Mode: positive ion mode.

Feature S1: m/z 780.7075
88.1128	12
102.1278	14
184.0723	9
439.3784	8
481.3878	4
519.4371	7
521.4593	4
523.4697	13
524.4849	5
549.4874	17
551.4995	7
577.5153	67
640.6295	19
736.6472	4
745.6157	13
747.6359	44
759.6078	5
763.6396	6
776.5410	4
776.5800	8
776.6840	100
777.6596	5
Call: Precursor ion composition C48H94NO6+; no structure assigned. It comes off at 9.3 min.

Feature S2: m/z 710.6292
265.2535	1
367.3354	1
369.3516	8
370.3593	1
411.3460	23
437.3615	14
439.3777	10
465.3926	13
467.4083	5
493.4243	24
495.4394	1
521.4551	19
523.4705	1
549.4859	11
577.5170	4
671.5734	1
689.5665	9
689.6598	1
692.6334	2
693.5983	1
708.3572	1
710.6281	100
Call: Lipid: TG 40:1 (C43H80O6, [M+NH4]+). Only the total of carbons and double bonds is known. It comes off at 9.2 min.

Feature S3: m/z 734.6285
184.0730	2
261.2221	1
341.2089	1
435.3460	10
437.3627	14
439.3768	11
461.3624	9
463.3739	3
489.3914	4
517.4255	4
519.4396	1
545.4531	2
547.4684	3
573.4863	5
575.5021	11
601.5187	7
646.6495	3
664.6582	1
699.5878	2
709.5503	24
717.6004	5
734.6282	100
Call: Level 3: TG 42:3 | C45H80O6 | [M+NH4]+. It comes off at 9.1 min.

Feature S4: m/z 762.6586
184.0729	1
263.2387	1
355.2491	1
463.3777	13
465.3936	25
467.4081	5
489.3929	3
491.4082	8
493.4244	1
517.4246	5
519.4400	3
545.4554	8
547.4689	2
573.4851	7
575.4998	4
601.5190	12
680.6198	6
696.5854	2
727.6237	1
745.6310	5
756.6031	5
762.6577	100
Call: Main product ions: 601.5190 C39H69O4+, 573.4851 C37H65O4+, 545.4554 C35H61O4+, 491.4082 C31H55O4+, 465.3936 C29H53O4+, 463.3777 C29H51O4+. Composition C47H88NO6+; not identified further. Likely class: Glycerolipids. It comes off at 9.3 min.

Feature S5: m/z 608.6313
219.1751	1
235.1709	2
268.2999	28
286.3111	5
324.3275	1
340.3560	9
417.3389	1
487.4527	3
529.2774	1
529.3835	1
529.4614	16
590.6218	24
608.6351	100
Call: Fragment formulas: 590.6218 C40H80NO+, 340.3560 C22H46NO+, 286.3111 C18H40NO+, 268.2999 C18H38N+. C40H82NO2+; most likely C40H81NO2 as [M+H]+. No structure assigned. Likely class: Fatty Acyls. It comes off at 9.0 min.
Chance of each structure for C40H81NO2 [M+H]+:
- N-[(2S,3R)-3-hydroxyoctadecan-2-yl]docosanamide, CCCCCCCCCCCCCCCCCCCCCC(=O)NC(C)C(O)CCCCCCCCCCCCCCC (30%)
- CCCCCCCCCCCCCCCCCCCCCC(=O)NC(CO)CCCCCCCCCCCCCCCC (in silico) (5%)
- something else (65%)

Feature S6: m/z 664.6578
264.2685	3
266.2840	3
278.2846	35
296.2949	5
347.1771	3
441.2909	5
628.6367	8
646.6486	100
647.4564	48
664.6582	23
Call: C43H86NO3+; most likely C43H85NO3 as [M+H]+. No structure assigned. Likely class: Sphingolipids. It comes off at 9.1 min.

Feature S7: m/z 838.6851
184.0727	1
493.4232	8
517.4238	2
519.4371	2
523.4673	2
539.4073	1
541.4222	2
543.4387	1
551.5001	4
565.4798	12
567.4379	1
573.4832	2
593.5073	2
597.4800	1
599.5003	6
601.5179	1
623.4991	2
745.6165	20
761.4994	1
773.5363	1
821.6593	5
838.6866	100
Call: Fragment formulas: 745.6165 C50H81O4+, 565.4798 C35H65O5+. [M+NH4]+ of TG 50:7, C53H88O6 (rule-based lipid annotation). It comes off at 9.5 min.

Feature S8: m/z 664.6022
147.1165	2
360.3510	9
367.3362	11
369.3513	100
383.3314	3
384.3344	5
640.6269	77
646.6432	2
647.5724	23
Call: Fragments: 369.3513 C27H45+, 367.3362 C27H43+. CE 18:3, C45H74O2, [M+NH4]+; cholesteryl ester by its class-specific fragments. It comes off at 9.3 min.

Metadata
Run type: pooled QC
Project: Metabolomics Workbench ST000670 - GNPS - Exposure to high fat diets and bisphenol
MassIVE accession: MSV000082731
